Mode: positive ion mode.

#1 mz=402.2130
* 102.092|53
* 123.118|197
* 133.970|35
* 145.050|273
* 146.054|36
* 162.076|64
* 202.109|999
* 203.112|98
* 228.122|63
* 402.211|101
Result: Likely formula C19H31NO8 ([M+H]+, ion C19H32NO8+). (p = 0.98). RT = 138 s.
Fragment ions: 102.092 = C5H12NO+; 123.118 = C9H15+; 145.050 = C6H9O4+; 202.109 = C9H16NO4+; 402.211 = C19H32NO8+ precursor
Chance of each structure for C19H31NO8 [M+H]+: CC1(C)CC(OC(=O)CCC(=O)O)CC(C)(C)N1CCOC(=O)CCC(=O)O (in silico), p=0.22; none of these, p=0.78

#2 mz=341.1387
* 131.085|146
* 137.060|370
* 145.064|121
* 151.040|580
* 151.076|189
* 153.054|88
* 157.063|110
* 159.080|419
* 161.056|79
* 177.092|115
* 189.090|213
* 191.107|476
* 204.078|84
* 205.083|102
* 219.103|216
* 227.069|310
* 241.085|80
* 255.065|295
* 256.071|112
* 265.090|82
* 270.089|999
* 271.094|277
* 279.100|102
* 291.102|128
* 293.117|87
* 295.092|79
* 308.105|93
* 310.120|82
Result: Ion formula C20H21O5+; adduct and structure open. (p = 0.94). RT = 178 s.
Fragment ions: 131.085 = C10H11+; 137.060 = C8H9O2+; 151.040 = C8H7O3+; 151.076 = C9H11O2+; 159.080 = C11H11O+; 177.092 = C11H13O2+; 191.107 = C12H15O2+; 219.103 = C13H15O3+; 270.089 = C16H14O4+•; 291.102 = C19H15O3+ loss of CH6O2
Chance of each structure for C20H22O6 [M+H-H2O]+: pinoresinol, COc1cc(C2OCC3C(c4ccc(O)c(OC)c4)OCC23)ccc1O, p=0.13; none of these, p=0.87

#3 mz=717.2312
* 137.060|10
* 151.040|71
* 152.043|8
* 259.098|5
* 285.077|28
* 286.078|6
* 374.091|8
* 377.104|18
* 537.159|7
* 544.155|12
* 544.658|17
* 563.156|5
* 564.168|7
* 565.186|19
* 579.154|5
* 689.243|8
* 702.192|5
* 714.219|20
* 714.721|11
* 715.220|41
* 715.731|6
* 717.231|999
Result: Ion formula C40H38NaO11+; adduct and structure open. This ion alone may not settle the call. (p = 0.93). RT = 209 s.
Fragment ions: 137.060 = C8H9O2+; 151.040 = C8H7O3+; 259.098 = C15H15O4+; 285.077 = C16H13O5+; 377.104 = C22H17O6+; 537.159 = C32H25O8+; 544.155 = C34H24O7+•; 565.186 = C32H30NaO8+; 717.231 = C40H38NaO11+ precursor

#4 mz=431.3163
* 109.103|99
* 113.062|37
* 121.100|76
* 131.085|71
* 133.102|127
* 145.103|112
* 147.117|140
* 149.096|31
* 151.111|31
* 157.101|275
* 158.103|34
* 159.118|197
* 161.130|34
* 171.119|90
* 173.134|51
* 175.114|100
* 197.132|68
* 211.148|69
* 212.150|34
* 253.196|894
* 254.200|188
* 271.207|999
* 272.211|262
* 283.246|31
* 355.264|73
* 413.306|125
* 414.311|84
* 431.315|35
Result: Likely formula C27H42O4 ([M+H]+, ion C27H43O4+). (p = 0.97). RT = 302 s.
Fragment ions: 109.103 = C8H13+; 133.102 = C10H13+; 145.103 = C11H13+; 147.117 = C11H15+; 157.101 = C12H13+; 159.118 = C12H15+; 253.196 = C19H25+; 271.207 = C19H27O+; 355.264 = C24H35O2+ loss of C3H8O2; 413.306 = C27H41O3+ loss of H2O; 431.315 = C27H43O4+ precursor

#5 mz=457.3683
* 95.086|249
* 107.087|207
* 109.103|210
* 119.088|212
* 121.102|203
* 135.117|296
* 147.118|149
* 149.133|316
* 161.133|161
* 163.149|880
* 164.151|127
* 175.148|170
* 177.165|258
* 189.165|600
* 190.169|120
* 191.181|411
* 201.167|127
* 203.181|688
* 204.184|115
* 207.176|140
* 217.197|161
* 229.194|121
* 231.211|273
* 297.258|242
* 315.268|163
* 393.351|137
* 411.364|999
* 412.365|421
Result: Likely formula C30H48O3 ([M+H]+, ion C30H49O3+). (p = 0.94). RT = 380 s.
Fragment ions: 95.086 = C7H11+; 107.087 = C8H11+; 121.102 = C9H13+; 135.117 = C10H15+; 147.118 = C11H15+; 149.133 = C11H17+; 161.133 = C12H17+; 163.149 = C12H19+; 175.148 = C13H19+; 177.165 = C13H21+; 189.165 = C14H21+; 191.181 = C14H23+; 203.181 = C15H23+; 207.176 = C14H23O+; 217.197 = C16H25+; 231.211 = C17H27+; 411.364 = C29H47O+ loss of CH2O2
Chance of each structure for C30H48O3 [M+H]+: Oleanolic acid, CC1(C)CCC2(C(=O)O)CCC3(C)C(=CCC4C5(C)CCC(O)C(C)(C)C5CCC43C)C2C1, p=0.30; Ursolic acid, CC1CCC2(C(=O)O)CCC3(C)C(=CCC4C5(C)CCC(O)C(C)(C)C5CCC43C)C2C1C, p=0.15; CC(C)=C1CCC2(C(=O)O)CCC3(C)C(CCC4C5(C)CCC(O)C(C)(C)C5CCC43C)C12, p=0.08; 28-oxoallobetulin, CC1(C)CCC23CCC4(C)C(CCC5C6(C)CCC(O)C(C)(C)C6CCC54C)C2C1OC3=O, p=0.04; Maprounic acid, CC1(C)CCC2(C(=O)O)CC=C3C(C)(CCC4C3(C)CCC3C(C)(C)C(O)CCC43C)C2C1, p=0.03; none of these, p=0.40

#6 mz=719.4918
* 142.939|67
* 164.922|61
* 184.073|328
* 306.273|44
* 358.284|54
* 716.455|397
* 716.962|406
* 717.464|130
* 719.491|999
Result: Not annotated. RT = 412 s

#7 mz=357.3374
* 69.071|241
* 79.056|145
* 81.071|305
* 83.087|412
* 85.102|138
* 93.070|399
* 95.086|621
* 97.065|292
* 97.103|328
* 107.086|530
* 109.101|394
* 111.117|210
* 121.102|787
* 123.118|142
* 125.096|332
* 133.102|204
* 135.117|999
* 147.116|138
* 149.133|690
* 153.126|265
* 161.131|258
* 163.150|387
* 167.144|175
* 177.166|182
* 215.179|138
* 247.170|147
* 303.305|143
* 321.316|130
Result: Likely formula C22H44O3 ([M+H]+, ion C22H45O3+). Likely class: Fatty Acyls. (p = 0.96). RT = 418 s.
Fragment ions: 69.071 = C5H9+; 81.071 = C6H9+; 85.102 = C6H13+; 93.070 = C7H9+; 95.086 = C7H11+; 97.065 = C6H9O+; 107.086 = C8H11+; 109.101 = C8H13+; 111.117 = C8H15+; 121.102 = C9H13+; 123.118 = C9H15+; 125.096 = C8H13O+; 133.102 = C10H13+; 135.117 = C10H15+; 149.133 = C11H17+; 163.150 = C12H19+; 167.144 = C11H19O+; 321.316 = C22H41O+ loss of 2 H2O
Chance of each structure for C22H44O3 [M+H]+: 22-hydroxydocosanoate, O=C(O)CCCCCCCCCCCCCCCCCCCCCO, p=0.35; 9-hydroxydocosanoic acid, CCCCCCCCCCCCCC(O)CCCCCCCC(=O)O, p=0.07; none of these, p=0.58

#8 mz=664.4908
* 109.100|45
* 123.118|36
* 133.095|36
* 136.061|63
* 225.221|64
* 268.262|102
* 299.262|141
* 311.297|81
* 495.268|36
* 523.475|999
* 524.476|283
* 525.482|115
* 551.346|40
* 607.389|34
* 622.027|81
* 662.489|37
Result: Level 3: PE 30:0 | C35H70NO8P | [M+H]+. RT = 429 s.
Fragment ions: 136.061 = C4H10NO4+; 299.262 = C21H33N+•; 311.297 = C20H39O2+; 523.475 = C33H63O4+

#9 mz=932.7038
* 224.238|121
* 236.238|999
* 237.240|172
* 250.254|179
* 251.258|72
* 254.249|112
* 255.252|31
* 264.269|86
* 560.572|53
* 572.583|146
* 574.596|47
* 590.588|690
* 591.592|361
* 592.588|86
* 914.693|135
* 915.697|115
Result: Lipid Hex2Cer 39:1;O2 (C51H97NO13, [M+H]+); chains and positions are not fixed. (p = 0.95). RT = 445 s.
Fragment ions: 224.238 = C15H30N+; 236.238 = C16H30N+; 250.254 = C17H32N+; 254.249 = C16H32NO+; 264.269 = C18H34N+; 574.596 = C39H76NO+; 590.588 = C39H76NO2+

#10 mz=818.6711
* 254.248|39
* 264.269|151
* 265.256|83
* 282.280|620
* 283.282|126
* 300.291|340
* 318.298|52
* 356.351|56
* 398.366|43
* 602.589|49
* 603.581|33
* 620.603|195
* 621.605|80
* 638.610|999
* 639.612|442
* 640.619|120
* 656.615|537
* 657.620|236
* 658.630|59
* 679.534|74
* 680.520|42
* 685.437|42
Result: Likely formula C46H91NO10 ([M+H]+, ion C46H92NO10+). (p = 0.99). RT = 469 s.
Fragment ions: 264.269 = C18H34N+; 282.280 = C18H36NO+; 300.291 = C18H38NO2+; 398.366 = C24H48NO3+; 638.610 = C40H80NO4+; 640.619 = C44H80O2+•; 656.615 = C44H80O3+•

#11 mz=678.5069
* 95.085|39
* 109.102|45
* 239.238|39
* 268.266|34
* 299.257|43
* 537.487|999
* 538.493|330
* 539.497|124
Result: Fragments are those of a phosphatidylethanolamine. Mass fits PE 31:0, C36H72NO8P, as [M+H]+. RT = 489 s.
Fragment ions: 109.102 = C8H13+

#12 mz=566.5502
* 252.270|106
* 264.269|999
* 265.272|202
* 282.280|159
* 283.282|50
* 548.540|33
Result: Cer 18:1;O2/18:0, C36H71NO3, [M+H]+; ceramide by its class-specific fragments. Double-bond positions are not determined. RT = 518 s.
Fragment ions: 252.270 = C17H34N+; 264.269 = C18H34N+; 282.280 = C18H36NO+

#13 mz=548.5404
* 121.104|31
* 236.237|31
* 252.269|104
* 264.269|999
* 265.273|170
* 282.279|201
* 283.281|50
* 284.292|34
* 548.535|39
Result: Head-group and chain ions give ceramide: Cer 18:1;O2/18:0, C36H71NO3, [M+H-H2O]+. RT = 518 s.
Fragment ions: 252.269 = C17H34N+; 264.269 = C18H34N+
